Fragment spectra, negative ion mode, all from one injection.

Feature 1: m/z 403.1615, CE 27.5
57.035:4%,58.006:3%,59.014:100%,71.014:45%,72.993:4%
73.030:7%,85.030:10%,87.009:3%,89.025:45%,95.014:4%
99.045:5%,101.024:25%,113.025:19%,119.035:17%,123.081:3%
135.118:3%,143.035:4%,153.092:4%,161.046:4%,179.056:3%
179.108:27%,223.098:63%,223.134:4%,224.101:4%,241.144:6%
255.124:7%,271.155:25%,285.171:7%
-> Ion C18H27O10-, likely [M-H]- of C18H28O10; structure open. (p = 0.97).
Fragment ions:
- m/z 285.171 C15H25O5-
- m/z 271.155 C14H23O5-
- m/z 255.124 C13H19O5-
- m/z 241.144 C13H21O4-
- m/z 223.134 C13H19O3-
- m/z 223.098 C12H15O4-
- m/z 179.108 C11H15O2-
- m/z 119.035 C4H7O4-
- m/z 113.025 C5H5O3-
- m/z 101.024 C4H5O3-
- m/z 99.045 C5H7O2-
- m/z 89.025 C3H5O3-
- m/z 85.030 C4H5O2-
- m/z 73.030 C3H5O2-
- m/z 71.014 C3H3O2-
- m/z 59.014 C2H3O2-

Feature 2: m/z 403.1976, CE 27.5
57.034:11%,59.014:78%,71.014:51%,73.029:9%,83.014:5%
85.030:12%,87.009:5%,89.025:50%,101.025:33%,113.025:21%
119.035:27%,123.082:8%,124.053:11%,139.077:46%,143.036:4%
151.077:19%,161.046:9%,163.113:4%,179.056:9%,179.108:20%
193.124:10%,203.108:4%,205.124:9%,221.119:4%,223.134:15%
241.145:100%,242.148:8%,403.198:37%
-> Ion C19H31O9-, likely [M-H]- of C19H32O9; structure open. (p = 0.99).
Fragment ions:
- m/z 403.198 C19H31O9- precursor
- m/z 241.145 C13H21O4-
- m/z 223.134 C13H19O3-
- m/z 221.119 C13H17O3-
- m/z 205.124 C13H17O2-
- m/z 193.124 C12H17O2-
- m/z 179.108 C11H15O2-
- m/z 179.056 C6H11O6-
- m/z 163.113 C11H15O-
- m/z 161.046 C6H9O5-
- m/z 151.077 C9H11O2-
- m/z 139.077 C8H11O2-
- m/z 124.053 C7H8O2-•
- m/z 123.082 C8H11O-
- m/z 119.035 C4H7O4-
- m/z 113.025 C5H5O3-
- m/z 101.025 C4H5O3-
- m/z 89.025 C3H5O3-
- m/z 87.009 C3H3O3-
- m/z 85.030 C4H5O2-
- m/z 83.014 C4H3O2-
- m/z 73.029 C3H5O2-
- m/z 71.014 C3H3O2-
- m/z 59.014 C2H3O2-
- m/z 57.034 C3H5O-

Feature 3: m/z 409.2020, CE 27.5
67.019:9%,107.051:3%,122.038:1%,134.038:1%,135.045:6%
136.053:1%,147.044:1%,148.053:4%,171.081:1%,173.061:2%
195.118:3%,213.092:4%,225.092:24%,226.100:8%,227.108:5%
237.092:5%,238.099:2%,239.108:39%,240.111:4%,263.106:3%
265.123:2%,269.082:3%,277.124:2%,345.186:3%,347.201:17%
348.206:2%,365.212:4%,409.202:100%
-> Composition C25H29O5-; not identified further. (p = 1.00).
Fragment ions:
- m/z 409.202 C25H29O5- precursor
- m/z 365.212 C24H29O3-
- m/z 347.201 C24H27O2-
- m/z 345.186 C24H25O2-
- m/z 277.124 C19H17O2-
- m/z 269.082 C16H13O4-
- m/z 265.123 C18H17O2-
- m/z 239.108 C16H15O2-
- m/z 237.092 C16H13O2-
- m/z 227.108 C15H15O2-
- m/z 226.100 C15H14O2-•
- m/z 225.092 C15H13O2-
- m/z 213.092 C14H13O2-
- m/z 195.118 C15H15-
- m/z 173.061 C11H9O2-
- m/z 148.053 C9H8O2-•
- m/z 135.045 C8H7O2-
- m/z 107.051 C7H7O-
- m/z 67.019 C4H3O-

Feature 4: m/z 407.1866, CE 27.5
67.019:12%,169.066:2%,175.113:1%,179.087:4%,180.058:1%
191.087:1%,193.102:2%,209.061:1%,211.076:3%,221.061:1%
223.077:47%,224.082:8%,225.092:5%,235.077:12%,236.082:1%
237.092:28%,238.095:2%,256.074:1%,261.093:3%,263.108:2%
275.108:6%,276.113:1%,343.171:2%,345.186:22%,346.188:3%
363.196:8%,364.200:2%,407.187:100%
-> Composition C25H27O5-; not identified further. Likely class: Stilbenes. (p = 1.00).
Fragment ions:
- m/z 407.187 C25H27O5- precursor
- m/z 363.196 C24H27O3-
- m/z 345.186 C24H25O2-
- m/z 343.171 C24H23O2-
- m/z 275.108 C19H15O2-
- m/z 261.093 C18H13O2-
- m/z 237.092 C16H13O2-
- m/z 235.077 C16H11O2-
- m/z 225.092 C15H13O2-
- m/z 223.077 C15H11O2-
- m/z 211.076 C14H11O2-
- m/z 193.102 C15H13-
- m/z 179.087 C14H11-
- m/z 67.019 C4H3O-

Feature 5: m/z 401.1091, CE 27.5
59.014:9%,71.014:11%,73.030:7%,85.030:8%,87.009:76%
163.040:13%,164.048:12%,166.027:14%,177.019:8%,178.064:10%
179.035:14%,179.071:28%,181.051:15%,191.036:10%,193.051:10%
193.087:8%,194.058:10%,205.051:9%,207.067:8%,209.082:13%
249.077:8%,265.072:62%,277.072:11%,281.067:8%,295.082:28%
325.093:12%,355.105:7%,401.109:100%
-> Composition C17H21O11-; not identified further. (p = 0.98).
Fragment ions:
- m/z 401.109 C17H21O11- precursor
- m/z 325.093 C15H17O8-
- m/z 295.082 C14H15O7-
- m/z 281.067 C13H13O7-
- m/z 277.072 C14H13O6-
- m/z 265.072 C13H13O6-
- m/z 249.077 C13H13O5-
- m/z 209.082 C11H13O4-
- m/z 207.067 C11H11O4-
- m/z 205.051 C11H9O4-
- m/z 194.058 C10H10O4-•
- m/z 193.087 C11H13O3-
- m/z 193.051 C10H9O4-
- m/z 191.036 C10H7O4-
- m/z 181.051 C9H9O4-
- m/z 179.071 C10H11O3-
- m/z 179.035 C9H7O4-
- m/z 178.064 C10H10O3-•
- m/z 177.019 C9H5O4-
- m/z 166.027 C8H6O4-•
- m/z 164.048 C9H8O3-•
- m/z 163.040 C9H7O3-
- m/z 87.009 C3H3O3-
- m/z 85.030 C4H5O2-
- m/z 73.030 C3H5O2-
- m/z 71.014 C3H3O2-
- m/z 59.014 C2H3O2-

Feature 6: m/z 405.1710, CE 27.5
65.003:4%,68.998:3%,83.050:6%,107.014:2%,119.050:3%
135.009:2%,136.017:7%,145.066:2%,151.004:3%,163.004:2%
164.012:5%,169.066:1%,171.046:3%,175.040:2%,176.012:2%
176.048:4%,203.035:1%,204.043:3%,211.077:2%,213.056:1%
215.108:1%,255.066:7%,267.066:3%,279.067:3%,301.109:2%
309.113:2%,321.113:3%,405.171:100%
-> Ion C25H25O5-, likely [M-H]- of C25H26O5; structure open. (p = 1.00).
Fragment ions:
- m/z 405.171 C25H25O5- precursor
- m/z 321.113 C20H17O4-
- m/z 309.113 C19H17O4-
- m/z 301.109 C17H17O5-
- m/z 279.067 C17H11O4-
- m/z 267.066 C16H11O4-
- m/z 255.066 C15H11O4-
- m/z 215.108 C14H15O2-
- m/z 213.056 C13H9O3-
- m/z 211.077 C14H11O2-
- m/z 204.043 C11H8O4-•
- m/z 203.035 C11H7O4-
- m/z 176.048 C10H8O3-•
- m/z 175.040 C10H7O3-
- m/z 171.046 C11H7O2-
- m/z 169.066 C12H9O-
- m/z 145.066 C10H9O-
- m/z 136.017 C7H4O3-•
- m/z 119.050 C8H7O-
- m/z 83.050 C5H7O-
- m/z 68.998 C3HO2-
- m/z 65.003 C4HO-

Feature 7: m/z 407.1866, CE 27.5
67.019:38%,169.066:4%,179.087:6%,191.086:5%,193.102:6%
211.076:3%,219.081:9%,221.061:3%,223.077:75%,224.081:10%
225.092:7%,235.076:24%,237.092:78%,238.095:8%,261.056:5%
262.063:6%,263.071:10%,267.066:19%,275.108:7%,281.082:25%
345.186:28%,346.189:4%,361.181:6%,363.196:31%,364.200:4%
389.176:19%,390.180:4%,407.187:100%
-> Composition C25H27O5-; not identified further. Likely class: Stilbenes. (p = 1.00).
Fragment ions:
- m/z 407.187 C25H27O5- precursor
- m/z 389.176 C25H25O4-
- m/z 363.196 C24H27O3-
- m/z 361.181 C24H25O3-
- m/z 345.186 C24H25O2-
- m/z 281.082 C17H13O4-
- m/z 275.108 C19H15O2-
- m/z 267.066 C16H11O4-
- m/z 263.071 C17H11O3-
- m/z 261.056 C17H9O3-
- m/z 237.092 C16H13O2-
- m/z 235.076 C16H11O2-
- m/z 225.092 C15H13O2-
- m/z 223.077 C15H11O2-
- m/z 221.061 C15H9O2-
- m/z 219.081 C16H11O-
- m/z 211.076 C14H11O2-
- m/z 193.102 C15H13-
- m/z 191.086 C15H11-
- m/z 179.087 C14H11-
- m/z 169.066 C12H9O-
- m/z 67.019 C4H3O-

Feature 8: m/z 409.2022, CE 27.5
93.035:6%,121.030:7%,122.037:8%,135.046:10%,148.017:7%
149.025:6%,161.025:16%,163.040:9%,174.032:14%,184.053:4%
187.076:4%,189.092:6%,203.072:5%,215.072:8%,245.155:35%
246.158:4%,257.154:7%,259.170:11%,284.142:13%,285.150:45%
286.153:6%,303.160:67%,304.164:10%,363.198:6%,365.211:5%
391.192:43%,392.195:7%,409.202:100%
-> Composition C25H29O5-; not identified further. (p = 1.00).
Fragment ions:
- m/z 409.202 C25H29O5- precursor
- m/z 391.192 C25H27O4-
- m/z 363.198 C24H27O3-
- m/z 303.160 C18H23O4-
- m/z 285.150 C18H21O3-
- m/z 284.142 C18H20O3-•
- m/z 259.170 C17H23O2-
- m/z 257.154 C17H21O2-
- m/z 245.155 C16H21O2-
- m/z 215.072 C13H11O3-
- m/z 203.072 C12H11O3-
- m/z 189.092 C12H13O2-
- m/z 187.076 C12H11O2-
- m/z 174.032 C10H6O3-•
- m/z 163.040 C9H7O3-
- m/z 161.025 C9H5O3-
- m/z 149.025 C8H5O3-
- m/z 135.046 C8H7O2-
- m/z 122.037 C7H6O2-•
- m/z 121.030 C7H5O2-
- m/z 93.035 C6H5O-

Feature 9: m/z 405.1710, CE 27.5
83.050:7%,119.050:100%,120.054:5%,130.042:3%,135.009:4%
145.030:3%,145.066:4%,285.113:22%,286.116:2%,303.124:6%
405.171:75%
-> Composition C25H25O5-; not identified further. (p = 1.00).
Fragment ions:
- m/z 405.171 C25H25O5- precursor
- m/z 303.124 C17H19O5-
- m/z 285.113 C17H17O4-
- m/z 119.050 C8H7O-
- m/z 83.050 C5H7O-

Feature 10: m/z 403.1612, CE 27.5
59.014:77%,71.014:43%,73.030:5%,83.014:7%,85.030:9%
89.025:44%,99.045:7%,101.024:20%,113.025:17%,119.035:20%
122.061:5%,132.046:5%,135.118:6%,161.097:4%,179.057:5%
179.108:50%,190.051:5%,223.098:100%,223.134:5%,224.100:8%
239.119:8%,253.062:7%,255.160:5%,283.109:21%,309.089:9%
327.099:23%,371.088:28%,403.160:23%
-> Ion C18H27O10-, likely [M-H]- of C18H28O10; structure open. (p = 0.96).
Fragment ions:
- m/z 403.160 C18H27O10- precursor
- m/z 255.160 C14H23O4-
- m/z 223.134 C13H19O3-
- m/z 223.098 C12H15O4-
- m/z 179.108 C11H15O2-
- m/z 179.057 C6H11O6-
- m/z 161.097 C11H13O-
- m/z 135.118 C10H15-
- m/z 119.035 C4H7O4-
- m/z 113.025 C5H5O3-
- m/z 101.024 C4H5O3-
- m/z 99.045 C5H7O2-
- m/z 89.025 C3H5O3-
- m/z 85.030 C4H5O2-
- m/z 83.014 C4H3O2-
- m/z 73.030 C3H5O2-
- m/z 71.014 C3H3O2-
- m/z 59.014 C2H3O2-

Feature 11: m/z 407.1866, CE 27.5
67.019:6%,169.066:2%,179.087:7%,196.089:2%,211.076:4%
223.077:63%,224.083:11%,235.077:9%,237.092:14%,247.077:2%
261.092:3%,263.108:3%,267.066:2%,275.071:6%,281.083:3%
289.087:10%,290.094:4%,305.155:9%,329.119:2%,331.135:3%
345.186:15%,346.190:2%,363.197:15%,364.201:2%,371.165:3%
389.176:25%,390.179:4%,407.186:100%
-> Composition C25H27O5-; not identified further. Likely class: Stilbenes. (p = 1.00).
Fragment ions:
- m/z 407.186 C25H27O5- precursor
- m/z 389.176 C25H25O4-
- m/z 371.165 C25H23O3-
- m/z 363.197 C24H27O3-
- m/z 345.186 C24H25O2-
- m/z 331.135 C22H19O3-
- m/z 305.155 C21H21O2-
- m/z 289.087 C19H13O3-
- m/z 281.083 C17H13O4-
- m/z 275.071 C18H11O3-
- m/z 263.108 C18H15O2-
- m/z 261.092 C18H13O2-
- m/z 237.092 C16H13O2-
- m/z 235.077 C16H11O2-
- m/z 223.077 C15H11O2-
- m/z 211.076 C14H11O2-
- m/z 179.087 C14H11-
- m/z 67.019 C4H3O-

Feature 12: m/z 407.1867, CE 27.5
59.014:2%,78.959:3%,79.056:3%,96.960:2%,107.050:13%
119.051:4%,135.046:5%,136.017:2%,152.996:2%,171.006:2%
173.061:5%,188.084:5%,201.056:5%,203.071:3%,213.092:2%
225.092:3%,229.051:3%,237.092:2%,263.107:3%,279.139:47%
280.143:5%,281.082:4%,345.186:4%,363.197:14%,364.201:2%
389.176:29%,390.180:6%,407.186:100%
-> Composition C25H27O5-; not identified further. (p = 1.00).
Fragment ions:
- m/z 407.186 C25H27O5- precursor
- m/z 389.176 C25H25O4-
- m/z 363.197 C24H27O3-
- m/z 345.186 C24H25O2-
- m/z 281.082 C17H13O4-
- m/z 279.139 C19H19O2-
- m/z 229.051 C13H9O4-
- m/z 225.092 C15H13O2-
- m/z 203.071 C12H11O3-
- m/z 201.056 C12H9O3-
- m/z 188.084 C12H12O2-•
- m/z 173.061 C11H9O2-
- m/z 135.046 C8H7O2-
- m/z 119.051 C8H7O-
- m/z 107.050 C7H7O-
- m/z 79.056 C6H7-
- m/z 59.014 C2H3O2-

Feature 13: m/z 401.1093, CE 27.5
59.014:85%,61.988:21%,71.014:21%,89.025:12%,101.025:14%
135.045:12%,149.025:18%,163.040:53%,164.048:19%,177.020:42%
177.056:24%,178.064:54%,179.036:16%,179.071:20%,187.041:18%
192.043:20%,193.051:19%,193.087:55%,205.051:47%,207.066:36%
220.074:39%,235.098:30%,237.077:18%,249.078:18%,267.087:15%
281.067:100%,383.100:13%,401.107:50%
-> Composition C17H21O11-; not identified further. (p = 0.99).
Fragment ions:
- m/z 401.107 C17H21O11- precursor
- m/z 383.100 C17H19O10-
- m/z 281.067 C13H13O7-
- m/z 267.087 C13H15O6-
- m/z 249.078 C13H13O5-
- m/z 237.077 C12H13O5-
- m/z 235.098 C13H15O4-
- m/z 220.074 C12H12O4-•
- m/z 207.066 C11H11O4-
- m/z 205.051 C11H9O4-
- m/z 193.087 C11H13O3-
- m/z 193.051 C10H9O4-
- m/z 192.043 C10H8O4-•
- m/z 187.041 C11H7O3-
- m/z 179.071 C10H11O3-
- m/z 179.036 C9H7O4-
- m/z 178.064 C10H10O3-•
- m/z 177.056 C10H9O3-
- m/z 177.020 C9H5O4-
- m/z 164.048 C9H8O3-•
- m/z 163.040 C9H7O3-
- m/z 149.025 C8H5O3-
- m/z 135.045 C8H7O2-
- m/z 101.025 C4H5O3-
- m/z 89.025 C3H5O3-
- m/z 71.014 C3H3O2-
- m/z 59.014 C2H3O2-

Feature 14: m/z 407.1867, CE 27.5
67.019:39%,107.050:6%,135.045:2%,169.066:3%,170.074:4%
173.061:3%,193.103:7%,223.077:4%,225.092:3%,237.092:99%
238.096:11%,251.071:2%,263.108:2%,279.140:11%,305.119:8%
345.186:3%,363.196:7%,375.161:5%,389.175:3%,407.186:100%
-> Composition C25H27O5-; not identified further. (p = 1.00).
Fragment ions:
- m/z 407.186 C25H27O5- precursor
- m/z 375.161 C24H23O4-
- m/z 305.119 C20H17O3-
- m/z 279.140 C19H19O2-
- m/z 237.092 C16H13O2-
- m/z 193.103 C15H13-
- m/z 107.050 C7H7O-
- m/z 67.019 C4H3O-

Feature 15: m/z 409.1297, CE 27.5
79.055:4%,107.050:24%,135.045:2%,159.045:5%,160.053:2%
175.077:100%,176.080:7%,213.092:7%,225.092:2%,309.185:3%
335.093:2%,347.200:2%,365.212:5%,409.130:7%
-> Composition C23H21O7-; not identified further. (p = 1.00).
Fragment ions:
- m/z 409.130 C23H21O7- precursor
- m/z 213.092 C14H13O2-
- m/z 175.077 C11H11O2-
- m/z 159.045 C10H7O2-
- m/z 107.050 C7H7O-
- m/z 79.055 C6H7-

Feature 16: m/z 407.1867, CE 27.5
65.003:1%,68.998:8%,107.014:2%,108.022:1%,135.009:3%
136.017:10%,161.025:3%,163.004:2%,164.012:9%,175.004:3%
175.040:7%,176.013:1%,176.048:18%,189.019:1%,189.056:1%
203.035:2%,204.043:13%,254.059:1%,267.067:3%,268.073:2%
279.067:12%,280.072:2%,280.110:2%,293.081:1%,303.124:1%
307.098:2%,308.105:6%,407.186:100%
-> Composition C25H27O5-; not identified further. (p = 0.99).
Fragment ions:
- m/z 407.186 C25H27O5- precursor
- m/z 308.105 C19H16O4-•
- m/z 307.098 C19H15O4-
- m/z 303.124 C17H19O5-
- m/z 279.067 C17H11O4-
- m/z 267.067 C16H11O4-
- m/z 204.043 C11H8O4-•
- m/z 203.035 C11H7O4-
- m/z 189.056 C11H9O3-
- m/z 176.048 C10H8O3-•
- m/z 175.040 C10H7O3-
- m/z 161.025 C9H5O3-
- m/z 136.017 C7H4O3-•
- m/z 68.998 C3HO2-
- m/z 65.003 C4HO-

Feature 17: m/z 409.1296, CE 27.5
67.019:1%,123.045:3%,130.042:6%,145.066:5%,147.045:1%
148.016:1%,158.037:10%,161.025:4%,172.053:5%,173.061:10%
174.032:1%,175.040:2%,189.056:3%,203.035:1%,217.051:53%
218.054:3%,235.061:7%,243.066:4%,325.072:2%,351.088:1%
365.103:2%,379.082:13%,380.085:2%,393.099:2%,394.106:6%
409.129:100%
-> Composition C23H21O7-; not identified further. (p = 1.00).
Fragment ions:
- m/z 409.129 C23H21O7- precursor
- m/z 394.106 C22H18O7-•
- m/z 379.082 C21H15O7-
- m/z 243.066 C14H11O4-
- m/z 235.061 C12H11O5-
- m/z 217.051 C12H9O4-
- m/z 189.056 C11H9O3-
- m/z 173.061 C11H9O2-
- m/z 161.025 C9H5O3-
- m/z 158.037 C10H6O2-•
- m/z 145.066 C10H9O-
- m/z 130.042 C9H6O-•
- m/z 123.045 C7H7O2-

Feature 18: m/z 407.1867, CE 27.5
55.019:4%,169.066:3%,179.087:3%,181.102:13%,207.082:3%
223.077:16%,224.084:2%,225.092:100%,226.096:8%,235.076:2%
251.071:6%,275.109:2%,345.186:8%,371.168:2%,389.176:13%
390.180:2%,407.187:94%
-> Composition C25H27O5-; not identified further. Likely class: Stilbenes. (p = 1.00).
Fragment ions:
- m/z 407.187 C25H27O5- precursor
- m/z 389.176 C25H25O4-
- m/z 345.186 C24H25O2-
- m/z 251.071 C16H11O3-
- m/z 225.092 C15H13O2-
- m/z 223.077 C15H11O2-
- m/z 181.102 C14H13-

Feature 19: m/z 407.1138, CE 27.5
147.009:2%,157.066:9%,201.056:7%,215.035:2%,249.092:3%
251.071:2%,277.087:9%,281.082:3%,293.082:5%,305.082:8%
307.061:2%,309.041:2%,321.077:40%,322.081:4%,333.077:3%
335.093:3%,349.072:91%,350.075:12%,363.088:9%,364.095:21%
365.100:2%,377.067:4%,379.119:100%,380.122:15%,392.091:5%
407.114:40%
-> Composition C23H19O7-; not identified further. (p = 1.00).
Fragment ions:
- m/z 407.114 C23H19O7- precursor
- m/z 379.119 C22H19O6-
- m/z 377.067 C21H13O7-
- m/z 364.095 C21H16O6-•
- m/z 363.088 C21H15O6-
- m/z 349.072 C20H13O6-
- m/z 321.077 C19H13O5-
- m/z 305.082 C19H13O4-
- m/z 293.082 C18H13O4-
- m/z 277.087 C18H13O3-
- m/z 201.056 C12H9O3-
- m/z 157.066 C11H9O-

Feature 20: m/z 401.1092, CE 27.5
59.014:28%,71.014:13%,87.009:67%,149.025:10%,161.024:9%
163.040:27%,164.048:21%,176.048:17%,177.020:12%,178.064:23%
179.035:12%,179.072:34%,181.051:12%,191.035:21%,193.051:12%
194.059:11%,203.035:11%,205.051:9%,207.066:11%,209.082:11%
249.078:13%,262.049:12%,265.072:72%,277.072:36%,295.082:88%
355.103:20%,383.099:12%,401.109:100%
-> Composition C17H21O11-; not identified further. (p = 0.98).
Fragment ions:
- m/z 401.109 C17H21O11- precursor
- m/z 383.099 C17H19O10-
- m/z 355.103 C16H19O9-
- m/z 295.082 C14H15O7-
- m/z 277.072 C14H13O6-
- m/z 265.072 C13H13O6-
- m/z 262.049 C13H10O6-•
- m/z 249.078 C13H13O5-
- m/z 209.082 C11H13O4-
- m/z 207.066 C11H11O4-
- m/z 205.051 C11H9O4-
- m/z 203.035 C11H7O4-
- m/z 194.059 C10H10O4-•
- m/z 193.051 C10H9O4-
- m/z 191.035 C10H7O4-
- m/z 181.051 C9H9O4-
- m/z 179.072 C10H11O3-
- m/z 179.035 C9H7O4-
- m/z 178.064 C10H10O3-•
- m/z 177.020 C9H5O4-
- m/z 176.048 C10H8O3-•
- m/z 164.048 C9H8O3-•
- m/z 163.040 C9H7O3-
- m/z 161.024 C9H5O3-
- m/z 149.025 C8H5O3-
- m/z 87.009 C3H3O3-
- m/z 71.014 C3H3O2-
- m/z 59.014 C2H3O2-

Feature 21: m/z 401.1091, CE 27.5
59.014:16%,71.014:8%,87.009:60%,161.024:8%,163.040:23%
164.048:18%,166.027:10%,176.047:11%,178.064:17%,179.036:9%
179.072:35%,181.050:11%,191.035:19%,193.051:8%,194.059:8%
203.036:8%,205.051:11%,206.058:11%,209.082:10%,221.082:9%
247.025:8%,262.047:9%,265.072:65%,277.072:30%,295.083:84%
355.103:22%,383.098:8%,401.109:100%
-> Composition C17H21O11-; not identified further. (p = 0.98).
Fragment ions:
- m/z 401.109 C17H21O11- precursor
- m/z 383.098 C17H19O10-
- m/z 355.103 C16H19O9-
- m/z 295.083 C14H15O7-
- m/z 277.072 C14H13O6-
- m/z 265.072 C13H13O6-
- m/z 221.082 C12H13O4-
- m/z 209.082 C11H13O4-
- m/z 206.058 C11H10O4-•
- m/z 205.051 C11H9O4-
- m/z 203.036 C11H7O4-
- m/z 193.051 C10H9O4-
- m/z 191.035 C10H7O4-
- m/z 181.050 C9H9O4-
- m/z 179.072 C10H11O3-
- m/z 179.036 C9H7O4-
- m/z 178.064 C10H10O3-•
- m/z 176.047 C10H8O3-•
- m/z 166.027 C8H6O4-•
- m/z 164.048 C9H8O3-•
- m/z 163.040 C9H7O3-
- m/z 161.024 C9H5O3-
- m/z 87.009 C3H3O3-
- m/z 71.014 C3H3O2-
- m/z 59.014 C2H3O2-

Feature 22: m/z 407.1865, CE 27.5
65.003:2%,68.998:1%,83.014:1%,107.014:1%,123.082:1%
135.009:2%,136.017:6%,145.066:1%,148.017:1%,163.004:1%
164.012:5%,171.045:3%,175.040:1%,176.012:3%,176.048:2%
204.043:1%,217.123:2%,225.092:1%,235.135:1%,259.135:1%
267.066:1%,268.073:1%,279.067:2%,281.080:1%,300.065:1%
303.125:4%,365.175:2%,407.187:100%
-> Tentative composition C25H27O5-. (p = 0.89).
Fragment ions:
- m/z 407.187 C25H27O5- precursor
- m/z 303.125 C17H19O5-
- m/z 279.067 C17H11O4-
- m/z 267.066 C16H11O4-
- m/z 259.135 C16H19O3-
- m/z 235.135 C14H19O3-
- m/z 225.092 C15H13O2-
- m/z 217.123 C14H17O2-
- m/z 204.043 C11H8O4-•
- m/z 176.048 C10H8O3-•
- m/z 175.040 C10H7O3-
- m/z 171.045 C11H7O2-
- m/z 145.066 C10H9O-
- m/z 136.017 C7H4O3-•
- m/z 123.082 C8H11O-
- m/z 83.014 C4H3O2-
- m/z 68.998 C3HO2-
- m/z 65.003 C4HO-

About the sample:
Organism listed for the study: Amorpha fruticosa
Instrument: Q Exactive
Project: Reference metabolome of Amorpha fruticosa, several tissues, redundant spectra removed
